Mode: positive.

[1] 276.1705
strong (>30%): 232.1808 [C14H22N3+ (loss of CO2)] 95.0603 [C5H7N2+ (loss of C10H15NO2)]
medium (5-30%): 150.1277 [C10H16N+ (loss of C5H6N2O2)] 138.1276 [C9H16N+ (loss of C6H6N2O2)] 162.1025 [C9H12N3+ (loss of C6H10O2)] 94.0651 [C6H8N+ (loss of C9H14N2O2)] 188.1431 [C13H18N+ (loss of C2H4N2O2)] 276.1707 [C15H22N3O2+ (precursor)]
weak (<5%): 68.0498 215.1543 83.0605 205.1697 230.1652
Result: The ion is C15H22N3O2+. Elutes at 188 s.
Ranked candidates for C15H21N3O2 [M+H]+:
CCCCCc1cccn1C(Cc1cnc[nH]1)C(=O)O (in silico) (12%)
something else (88%)

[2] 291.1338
strong (>30%): 291.1323 [C15H19N2O4+ (precursor)]
medium (5-30%): 121.0398 [C6H5N2O+ (loss of C9H14O3)] 71.0859 [C5H11+] 99.0804 [C6H11O+ (loss of C9H8N2O3)] 139.0391 [C7H7O3+ (loss of C8H12N2O)] 273.1848 123.0439 [C7H7O2+ (loss of C8H12N2O2)] 273.1229 [C15H17N2O3+ (loss of H2O)] 123.0804 [C8H11O+ (loss of C7H8N2O3)] 163.1119 [C11H15O+ (loss of C4H4N2O3)] 205.1224 [C13H17O2+ (loss of C2H2N2O2)] 119.0854 [C9H11+ (loss of C6H8N2O4)] 153.0547 [C8H9O3+ (loss of C7H10N2O)] 185.0990 109.0648 [C7H9O+ (loss of C8H10N2O3)] 149.0962 [C10H13O+ (loss of C5H6N2O3)] 93.0698 [C7H9+ (loss of C8H10N2O4)] 147.0805 [C10H11O+ (loss of C5H8N2O3)]
Result: Ion formula probably C15H19N2O4+. Elutes at 182 s.

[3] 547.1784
strong (>30%): 89.0598 [C4H9O2+] 547.1732 [C25H32NaO12+ (precursor)] 133.0858 [C6H13O3+]
medium (5-30%): 87.0442 [C4H7O2+] 177.1116 [C8H17O4+] 538.8929
Result: Ion C25H32NaO12+, likely [M+Na]+ of C25H32O12; structure open. Elutes at 178 s.
Ranked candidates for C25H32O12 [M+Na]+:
COc1cc(C(=O)OCC2OC(Oc3c(OC)cc(CCCO)cc3OC)C(O)C(O)C2O)ccc1O (in silico) (21%)
something else (79%)

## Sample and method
Organism or sample type: Homo sapiens
Instrument: Q Exactive
Preparation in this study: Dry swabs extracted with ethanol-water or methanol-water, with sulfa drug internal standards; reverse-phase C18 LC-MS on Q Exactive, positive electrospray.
Sample: material: skin swab; method: C18 reverse phase, positive ESI, Q Exactive; clinical group: Staphylococcus aureus device infection; treatment: bacteriophage therapy with antibiotics; extract: ethanol-water (1:1); time: day 6
Study: Bacteriophage
Repository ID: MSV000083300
